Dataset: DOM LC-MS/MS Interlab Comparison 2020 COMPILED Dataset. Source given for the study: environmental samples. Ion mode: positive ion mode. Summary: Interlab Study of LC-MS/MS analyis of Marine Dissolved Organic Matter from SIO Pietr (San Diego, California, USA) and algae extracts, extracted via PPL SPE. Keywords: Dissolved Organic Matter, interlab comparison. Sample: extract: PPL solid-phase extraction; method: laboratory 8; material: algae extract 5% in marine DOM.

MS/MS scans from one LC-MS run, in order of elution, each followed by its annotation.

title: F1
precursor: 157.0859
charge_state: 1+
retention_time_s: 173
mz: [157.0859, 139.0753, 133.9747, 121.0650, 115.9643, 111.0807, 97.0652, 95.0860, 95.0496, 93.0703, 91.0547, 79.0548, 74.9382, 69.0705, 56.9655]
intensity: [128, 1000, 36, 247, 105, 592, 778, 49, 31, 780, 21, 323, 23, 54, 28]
ann: ["C8H13O3+ precursor", "C8H11O2+", null, "C8H9O+", null, "C7H11O+", "C6H9O+", "C7H11+", null, "C7H9+", null, "C6H7+", null, "C5H9+", null]
Interpretation: Ion formula C8H13O3+; adduct and structure open. Confidence 1.00.

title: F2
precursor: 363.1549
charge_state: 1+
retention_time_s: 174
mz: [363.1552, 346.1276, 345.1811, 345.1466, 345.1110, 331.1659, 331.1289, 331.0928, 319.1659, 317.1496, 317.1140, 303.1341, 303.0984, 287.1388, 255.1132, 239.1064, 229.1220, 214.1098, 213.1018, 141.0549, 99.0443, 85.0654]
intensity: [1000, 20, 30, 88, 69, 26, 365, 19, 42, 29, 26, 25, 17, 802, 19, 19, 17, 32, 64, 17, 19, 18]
ann: ["C18H23N2O6+ precursor", null, null, null, null, null, "C17H19N2O5+", null, "C17H23N2O4+", null, null, null, null, "C16H19N2O3+", null, null, null, null, "C13H13N2O+", null, null, null]
Interpretation: Ion C18H23N2O6+, likely [M+H]+ of C18H22N2O6; structure open. Confidence 0.88.

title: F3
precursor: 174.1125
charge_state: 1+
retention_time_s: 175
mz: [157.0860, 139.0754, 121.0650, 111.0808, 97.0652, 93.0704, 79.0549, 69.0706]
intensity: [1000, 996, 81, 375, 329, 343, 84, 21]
ann: ["C8H13O3+", "C8H11O2+", "C8H9O+", "C7H11O+", "C6H9O+", null, "C6H7+", "C5H9+"]
Interpretation: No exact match. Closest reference: gamma-Octanolactone, CCCCC1CCC(=O)O1 ([M+NH4]+ 160.1332), shifted by +13.9793 (+O -H2). So [M+NH4]+ of C8H12O3. Probably CH2 oxidized to a carbonyl; the site is not known. Treat the relationship as a lead only.

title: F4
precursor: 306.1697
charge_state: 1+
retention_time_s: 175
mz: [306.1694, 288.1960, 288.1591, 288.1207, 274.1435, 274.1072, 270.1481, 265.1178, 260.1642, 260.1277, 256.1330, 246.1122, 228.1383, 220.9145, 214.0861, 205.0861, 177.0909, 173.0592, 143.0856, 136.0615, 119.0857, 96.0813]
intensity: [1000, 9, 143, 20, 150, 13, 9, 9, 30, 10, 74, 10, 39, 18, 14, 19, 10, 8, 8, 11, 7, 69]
ann: ["C17H24NO4+ precursor", null, "C17H22NO3+", null, "C16H20NO3+", null, null, null, "C16H22NO2+", null, "C16H18NO2+", "C14H16NO3+", "C15H18NO+", null, null, "C12H13O3+", "C11H13O2+", "C11H9O2+", "C11H11+", "C4H10NO4+", "C9H11+", "C6H10N+"]
Interpretation: Ion C17H24NO4+, likely [M+H]+ of C17H23NO4; structure open. Confidence 0.87.

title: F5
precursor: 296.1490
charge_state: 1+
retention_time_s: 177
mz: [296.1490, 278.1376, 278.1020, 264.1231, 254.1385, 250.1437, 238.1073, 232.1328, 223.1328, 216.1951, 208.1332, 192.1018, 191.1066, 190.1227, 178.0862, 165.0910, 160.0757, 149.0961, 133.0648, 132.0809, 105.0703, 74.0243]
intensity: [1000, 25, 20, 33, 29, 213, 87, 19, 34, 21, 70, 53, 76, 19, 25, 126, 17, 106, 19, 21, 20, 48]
ann: ["C15H22NO5+ precursor", null, null, "C14H18NO4+", "C13H20NO4+", "C14H20NO3+", "C12H16NO4+", null, "C13H19O3+", null, "C12H18NO2+", "C11H14NO2+", "C12H15O2+", "C12H16NO+", "C10H12NO2+", "C10H13O2+", "C10H10NO+", "C10H13O+", "C9H9O+", "C9H10N+", "C8H9+", "C2H4NO2+"]
Interpretation: Ion formula C15H22NO5+; adduct and structure open. Confidence 1.00.

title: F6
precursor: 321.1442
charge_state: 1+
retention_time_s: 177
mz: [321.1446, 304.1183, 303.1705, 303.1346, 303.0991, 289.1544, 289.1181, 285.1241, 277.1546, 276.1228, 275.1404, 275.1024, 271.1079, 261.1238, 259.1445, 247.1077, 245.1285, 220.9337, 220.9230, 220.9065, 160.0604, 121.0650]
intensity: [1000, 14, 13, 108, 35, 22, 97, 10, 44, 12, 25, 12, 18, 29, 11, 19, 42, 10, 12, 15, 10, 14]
ann: ["C16H21N2O5+ precursor", "C16H18NO5+", null, "C16H19N2O4+", null, null, "C15H17N2O4+", "C16H17N2O3+", "C15H21N2O3+", "C15H18NO4+", "C15H19N2O3+", "C14H15N2O4+", "C15H15N2O3+", "C14H17N2O3+", "C15H19N2O2+", "C13H15N2O3+", "C14H17N2O2+", null, null, null, "C6H10NO4+", "C8H9O+"]
Interpretation: Ion formula C16H21N2O5+; adduct and structure open. Confidence 0.99.

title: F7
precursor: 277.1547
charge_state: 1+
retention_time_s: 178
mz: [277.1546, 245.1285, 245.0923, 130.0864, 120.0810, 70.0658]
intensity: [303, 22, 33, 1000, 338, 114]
ann: ["C15H21N2O3+ precursor", null, null, "C6H12NO2+", "C8H10N+", "C4H8N+"]
Interpretation: Ion formula C15H21N2O3+; adduct and structure open. Class: Carboxylic acids and derivatives. Confidence 0.99.

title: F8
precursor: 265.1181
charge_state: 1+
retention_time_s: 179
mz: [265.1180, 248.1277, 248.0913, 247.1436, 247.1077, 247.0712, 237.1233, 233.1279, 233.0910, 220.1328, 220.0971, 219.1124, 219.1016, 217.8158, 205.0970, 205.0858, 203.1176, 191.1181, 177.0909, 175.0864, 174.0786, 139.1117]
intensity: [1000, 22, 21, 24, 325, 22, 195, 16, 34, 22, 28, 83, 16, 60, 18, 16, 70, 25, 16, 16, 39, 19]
ann: ["C13H17N2O4+ precursor", null, null, null, "C13H15N2O3+", null, "C12H17N2O3+", null, null, null, "C12H14NO3+", "C12H15N2O2+", null, null, "C11H13N2O2+", "C12H13O3+", "C12H15N2O+", "C11H15N2O+", "C11H13O2+", "C10H11N2O+", "C10H10N2O+•", "C9H15O+"]
Interpretation: Ion formula C13H17N2O4+; adduct and structure open. Confidence 1.00.

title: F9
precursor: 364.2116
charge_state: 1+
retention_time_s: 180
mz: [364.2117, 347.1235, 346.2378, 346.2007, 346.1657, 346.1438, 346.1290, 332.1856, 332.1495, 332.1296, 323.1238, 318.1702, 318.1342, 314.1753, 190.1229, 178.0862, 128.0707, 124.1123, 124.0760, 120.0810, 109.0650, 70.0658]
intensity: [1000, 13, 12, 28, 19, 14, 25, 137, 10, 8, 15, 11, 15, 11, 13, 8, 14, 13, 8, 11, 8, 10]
ann: ["C20H30NO5+ precursor", null, null, null, null, null, null, "C19H26NO4+", null, null, null, "C18H24NO4+", null, "C19H24NO3+", "C12H16NO+", "C10H12NO2+", "C6H10NO2+", "C8H14N+", "C7H10NO+", "C8H10N+", "C7H9O+", "C4H8N+"]
Interpretation: Ion formula C20H30NO5+; adduct and structure open. Confidence 0.98.

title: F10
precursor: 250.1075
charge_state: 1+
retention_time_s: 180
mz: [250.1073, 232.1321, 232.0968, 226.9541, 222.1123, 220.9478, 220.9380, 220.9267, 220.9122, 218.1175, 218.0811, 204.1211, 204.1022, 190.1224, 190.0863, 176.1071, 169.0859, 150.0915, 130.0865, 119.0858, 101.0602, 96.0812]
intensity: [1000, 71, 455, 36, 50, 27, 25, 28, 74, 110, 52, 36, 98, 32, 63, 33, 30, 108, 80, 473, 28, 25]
ann: ["C13H16NO4+ precursor", null, "C13H14NO3+", null, "C12H16NO3+", null, null, null, null, null, "C12H12NO3+", null, "C12H14NO2+", null, "C11H12NO2+", "C11H14NO+", "C9H13O3+", "C9H12NO+", "C6H12NO2+", "C9H11+", "C5H9O2+", "C6H10N+"]
Interpretation: Ion formula C13H16NO4+; adduct and structure open. Confidence 0.99.

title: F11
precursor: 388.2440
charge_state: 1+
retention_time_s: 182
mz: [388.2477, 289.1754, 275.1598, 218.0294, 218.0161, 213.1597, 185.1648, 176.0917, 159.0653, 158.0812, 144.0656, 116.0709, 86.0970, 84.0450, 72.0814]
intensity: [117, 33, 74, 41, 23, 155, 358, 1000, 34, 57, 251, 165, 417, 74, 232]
ann: ["C18H34N3O6+ precursor", null, "C12H23N2O5+", null, null, "C11H21N2O2+", "C10H21N2O+", "C7H14NO4+", null, "C7H12NO3+", "C6H10NO3+", "C5H10NO2+", "C5H12N+", "C4H6NO+", "C4H10N+"]
Interpretation: Ion C18H34N3O6+, likely [M+H]+ of C18H33N3O6; structure open. Confidence 0.98.

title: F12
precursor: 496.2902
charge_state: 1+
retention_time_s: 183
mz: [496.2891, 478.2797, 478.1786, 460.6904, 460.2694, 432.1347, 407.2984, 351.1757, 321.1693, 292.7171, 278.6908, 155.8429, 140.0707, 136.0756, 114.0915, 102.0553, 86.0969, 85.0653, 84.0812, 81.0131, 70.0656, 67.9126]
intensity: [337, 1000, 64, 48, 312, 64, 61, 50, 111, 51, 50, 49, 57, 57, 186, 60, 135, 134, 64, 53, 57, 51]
ann: ["C26H42NO8+ precursor", "C26H40NO7+", null, null, "C26H38NO6+", null, null, null, "C18H25O5+", null, null, null, "C7H10NO2+", "C8H10NO+", "C6H12NO+", "C4H8NO2+", "C5H12N+", "C5H9O+", "C5H10N+", null, "C4H8N+", null]
Interpretation: Ion formula probably C26H42NO8+. Confidence 0.68.

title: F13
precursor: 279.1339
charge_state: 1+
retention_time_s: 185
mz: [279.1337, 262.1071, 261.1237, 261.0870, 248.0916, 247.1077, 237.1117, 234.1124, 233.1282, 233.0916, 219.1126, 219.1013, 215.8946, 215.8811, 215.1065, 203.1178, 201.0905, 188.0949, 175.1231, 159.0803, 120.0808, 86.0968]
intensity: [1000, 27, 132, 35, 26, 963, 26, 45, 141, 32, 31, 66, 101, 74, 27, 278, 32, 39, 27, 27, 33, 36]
ann: ["C14H19N2O4+ precursor", null, "C14H17N2O3+", null, null, "C13H15N2O3+", null, "C13H16NO3+", "C13H17N2O2+", null, null, "C13H15O3+", null, null, null, "C12H15N2O+", null, null, null, null, null, null]
Interpretation: Ion formula C14H19N2O4+; adduct and structure open. Confidence 0.95.

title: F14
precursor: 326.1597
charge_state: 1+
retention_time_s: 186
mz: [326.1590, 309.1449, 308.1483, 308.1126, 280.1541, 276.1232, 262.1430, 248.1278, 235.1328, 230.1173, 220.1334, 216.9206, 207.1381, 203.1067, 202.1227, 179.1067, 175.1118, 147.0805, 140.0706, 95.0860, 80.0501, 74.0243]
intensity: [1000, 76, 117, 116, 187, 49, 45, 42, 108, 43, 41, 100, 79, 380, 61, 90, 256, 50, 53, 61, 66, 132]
ann: ["C16H24NO6+ precursor", null, null, null, "C15H22NO4+", "C15H18NO4+", null, "C14H18NO3+", "C14H19O3+", "C14H16NO2+", "C13H18NO2+", null, "C13H19O2+", "C13H15O2+", "C13H16NO+", "C11H15O2+", "C12H15O+", "C10H11O+", "C7H10NO2+", "C7H11+", "C5H6N+", "C2H4NO2+"]
Interpretation: Ion C16H24NO6+, likely [M+H]+ of C16H23NO6; structure open. Class: Carboxylic acids and derivatives. Confidence 0.94.

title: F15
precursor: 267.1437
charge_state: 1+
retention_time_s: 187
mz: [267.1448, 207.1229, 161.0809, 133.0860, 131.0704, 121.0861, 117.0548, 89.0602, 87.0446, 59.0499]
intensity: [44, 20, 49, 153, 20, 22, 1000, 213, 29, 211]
ann: ["C11H23O7+ precursor", null, "C7H13O4+", "C6H13O3+", null, null, "C5H9O3+", "C4H9O2+", null, "C3H7O+"]
Interpretation: Ion formula C11H23O7+; adduct and structure open. Class: Carboxylic acids and derivatives. Confidence 1.00.

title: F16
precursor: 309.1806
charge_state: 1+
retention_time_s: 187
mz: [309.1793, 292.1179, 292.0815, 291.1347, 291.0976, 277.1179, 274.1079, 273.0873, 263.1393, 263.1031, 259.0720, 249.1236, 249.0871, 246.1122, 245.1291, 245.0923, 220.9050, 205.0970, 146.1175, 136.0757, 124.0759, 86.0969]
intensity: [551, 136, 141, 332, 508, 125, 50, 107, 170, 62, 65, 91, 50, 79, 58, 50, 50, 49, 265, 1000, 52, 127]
ann: ["C16H25N2O4+ precursor", null, null, null, null, null, null, null, "C14H19N2O3+", null, null, "C13H17N2O3+", null, "C14H16NO3+", "C14H17N2O2+", null, null, "C11H13N2O2+", "C7H16NO2+", "C8H10NO+", "C7H10NO+", "C5H12N+"]
Interpretation: Ion C16H25N2O4+, likely [M+H]+ of C16H24N2O4; structure open. Class: Carboxylic acids and derivatives. Confidence 0.98.

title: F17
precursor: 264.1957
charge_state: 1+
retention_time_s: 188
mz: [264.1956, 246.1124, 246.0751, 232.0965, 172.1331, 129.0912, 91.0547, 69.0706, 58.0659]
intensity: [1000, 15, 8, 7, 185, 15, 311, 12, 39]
ann: ["C16H26NO2+ precursor", null, null, null, "C9H18NO2+", "C7H13O2+", "C7H7+", null, "C3H8N+"]
Interpretation: Ion C16H26NO2+, likely [M]+ of C16H26NO2; structure open. Confidence 0.92.
Possible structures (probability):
COC(=O)CCCCC[N+](C)(C)Cc1ccccc1 as [M]+ (in silico): 0.21
methyl 6-[benzyl(ethyl)amino]hexanoate, CCN(CCCCCC(=O)OC)Cc1ccccc1 as [M+H]+: 0.09
none of these: 0.70

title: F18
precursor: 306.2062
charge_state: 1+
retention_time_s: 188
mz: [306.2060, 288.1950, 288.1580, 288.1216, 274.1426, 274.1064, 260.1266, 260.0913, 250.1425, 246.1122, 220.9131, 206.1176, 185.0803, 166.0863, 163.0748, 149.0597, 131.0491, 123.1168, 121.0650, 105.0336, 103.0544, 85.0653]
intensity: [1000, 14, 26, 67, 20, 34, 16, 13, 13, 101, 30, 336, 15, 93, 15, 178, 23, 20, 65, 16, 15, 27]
ann: ["C18H28NO3+ precursor", null, null, null, null, null, null, null, null, null, null, "C12H16NO2+", null, "C9H12NO2+", "C10H11O2+", "C9H9O2+", "C9H7O+", "C9H15+", "C8H9O+", "C7H5O+", "C8H7+", "C5H9O+"]
Interpretation: Ion C18H28NO3+, likely [M+H]+ of C18H27NO3; structure open. Confidence 0.93.
Possible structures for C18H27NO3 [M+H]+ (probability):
CC1(C)CC(O)CC(C)(C)N1CCOC(=O)c1ccccc1 (in silico): 0.13
none of these: 0.87

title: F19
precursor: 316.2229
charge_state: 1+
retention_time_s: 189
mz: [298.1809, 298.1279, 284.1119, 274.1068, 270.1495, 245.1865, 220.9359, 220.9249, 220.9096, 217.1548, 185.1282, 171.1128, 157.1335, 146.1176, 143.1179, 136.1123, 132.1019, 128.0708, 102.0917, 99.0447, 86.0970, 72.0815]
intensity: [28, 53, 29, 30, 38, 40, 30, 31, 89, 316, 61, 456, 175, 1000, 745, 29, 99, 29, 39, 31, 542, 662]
ann: [null, null, null, null, null, null, null, null, null, "C10H21N2O3+", "C9H17N2O2+", "C8H15N2O2+", "C8H17N2O+", "C7H16NO2+", "C7H15N2O+", null, "C6H14NO2+", null, null, null, "C5H12N+", "C4H10N+"]
Interpretation: Ion C15H30N3O4+, likely [M+H]+ of C15H29N3O4; structure open. Confidence 0.93.

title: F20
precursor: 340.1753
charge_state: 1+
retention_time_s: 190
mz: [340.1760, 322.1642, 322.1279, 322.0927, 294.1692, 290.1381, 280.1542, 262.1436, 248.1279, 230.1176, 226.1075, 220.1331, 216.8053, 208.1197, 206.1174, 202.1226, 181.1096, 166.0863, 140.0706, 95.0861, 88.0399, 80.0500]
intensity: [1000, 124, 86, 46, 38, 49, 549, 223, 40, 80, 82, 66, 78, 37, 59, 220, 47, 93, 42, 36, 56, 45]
ann: ["C17H26NO6+ precursor", null, null, null, null, null, "C15H22NO4+", "C15H20NO3+", "C14H18NO3+", "C14H16NO2+", "C11H16NO4+", "C13H18NO2+", null, null, "C12H16NO2+", "C13H16NO+", null, "C9H12NO2+", "C7H10NO2+", "C7H11+", "C3H6NO2+", "C5H6N+"]
Interpretation: Ion C17H26NO6+, likely [M+H]+ of C17H25NO6; structure open. Class: Carboxylic acids and derivatives. Confidence 0.90.

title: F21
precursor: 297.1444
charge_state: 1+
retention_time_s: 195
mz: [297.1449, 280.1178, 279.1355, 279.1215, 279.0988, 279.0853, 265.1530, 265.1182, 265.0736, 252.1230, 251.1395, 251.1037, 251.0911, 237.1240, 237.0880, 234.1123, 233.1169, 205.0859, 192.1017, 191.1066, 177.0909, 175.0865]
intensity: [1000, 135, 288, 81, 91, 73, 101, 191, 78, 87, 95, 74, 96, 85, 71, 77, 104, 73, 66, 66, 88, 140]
ann: ["C14H21N2O5+ precursor", "C14H18NO5+", "C14H19N2O4+", null, null, null, null, "C13H17N2O4+", null, "C13H18NO4+", "C13H19N2O3+", "C12H15N2O4+", "C13H15O5+", "C12H17N2O3+", "C11H13N2O4+", "C13H16NO3+", null, "C12H13O3+", "C11H14NO2+", "C12H15O2+", "C11H13O2+", "C10H11N2O+"]
Interpretation: Ion formula C14H21N2O5+; adduct and structure open. Confidence 0.97.
Possible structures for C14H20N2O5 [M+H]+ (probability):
CC1(C)CC(=O)C(C=NC(CCC(N)=O)C(=O)O)=C(O)C1: 0.05
COc1cc(CCNC(CCC(N)=O)C(=O)O)ccc1O (in silico): 0.05
none of these: 0.90

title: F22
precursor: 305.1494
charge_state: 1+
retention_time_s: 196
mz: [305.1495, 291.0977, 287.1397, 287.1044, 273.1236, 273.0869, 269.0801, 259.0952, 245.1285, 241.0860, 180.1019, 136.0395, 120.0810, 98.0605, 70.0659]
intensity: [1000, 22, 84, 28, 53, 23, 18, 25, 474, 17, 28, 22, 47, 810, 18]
ann: ["C16H21N2O4+ precursor", null, "C16H19N2O3+", null, "C15H17N2O3+", null, null, null, "C14H17N2O2+", null, null, null, "C8H10N+", "C5H8NO+", null]
Interpretation: Ion formula C16H21N2O4+; adduct and structure open. Class: Carboxylic acids and derivatives. Confidence 1.00.

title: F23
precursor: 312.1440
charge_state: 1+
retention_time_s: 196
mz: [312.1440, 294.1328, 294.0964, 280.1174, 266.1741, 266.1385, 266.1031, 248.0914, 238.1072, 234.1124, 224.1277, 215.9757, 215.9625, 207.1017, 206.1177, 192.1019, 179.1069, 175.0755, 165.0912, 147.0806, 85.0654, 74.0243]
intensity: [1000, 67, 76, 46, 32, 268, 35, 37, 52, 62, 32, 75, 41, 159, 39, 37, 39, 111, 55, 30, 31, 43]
ann: ["C15H22NO6+ precursor", null, null, null, null, "C14H20NO4+", "C13H16NO5+", "C13H14NO4+", "C12H16NO4+", "C13H16NO3+", "C12H18NO3+", null, null, "C12H15O3+", "C12H16NO2+", "C11H14NO2+", "C11H15O2+", "C11H11O2+", "C10H13O2+", "C10H11O+", "C5H9O+", "C2H4NO2+"]
Interpretation: Ion C15H22NO6+, likely [M+H]+ of C15H21NO6; structure open. Confidence 0.88.
Possible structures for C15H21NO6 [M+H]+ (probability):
Domoic acid, CC(=CC=CC(C)C(=O)O)C1CNC(C(=O)O)C1CC(=O)O: 0.18
none of these: 0.82

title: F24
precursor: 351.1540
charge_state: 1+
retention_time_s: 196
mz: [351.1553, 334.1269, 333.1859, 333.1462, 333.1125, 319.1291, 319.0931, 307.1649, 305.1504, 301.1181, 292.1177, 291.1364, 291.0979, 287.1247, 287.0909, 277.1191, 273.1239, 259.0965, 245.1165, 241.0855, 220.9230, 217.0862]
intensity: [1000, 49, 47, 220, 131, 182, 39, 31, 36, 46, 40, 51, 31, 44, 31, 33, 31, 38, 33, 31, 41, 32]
ann: ["C17H23N2O6+ precursor", null, null, "C17H21N2O5+", null, "C16H19N2O5+", null, "C16H23N2O4+", "C16H21N2O4+", "C16H17N2O4+", "C15H18NO5+", null, "C14H15N2O5+", "C12H19N2O6+", null, "C14H17N2O4+", "C15H17N2O3+", "C15H15O4+", null, "C15H13O3+", null, "C13H13O3+"]
Interpretation: Ion formula C17H23N2O6+; adduct and structure open. Confidence 1.00.

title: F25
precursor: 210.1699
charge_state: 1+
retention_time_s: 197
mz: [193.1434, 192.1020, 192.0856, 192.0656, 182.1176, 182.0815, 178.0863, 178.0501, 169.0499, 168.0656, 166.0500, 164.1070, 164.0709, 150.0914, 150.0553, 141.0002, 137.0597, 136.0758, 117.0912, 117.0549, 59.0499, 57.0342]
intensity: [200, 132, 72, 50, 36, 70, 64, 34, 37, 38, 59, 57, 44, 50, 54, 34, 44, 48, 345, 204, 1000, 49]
ann: ["C9H21O4+", null, null, null, null, null, null, null, null, null, null, null, null, null, null, null, null, null, "C6H13O2+", null, "C3H7O+", "C3H5O+"]
Interpretation: Ion C9H24NO4+, likely [M+NH4]+ of C9H20O4; structure open. Class: Organooxygen compounds. Confidence 0.97.
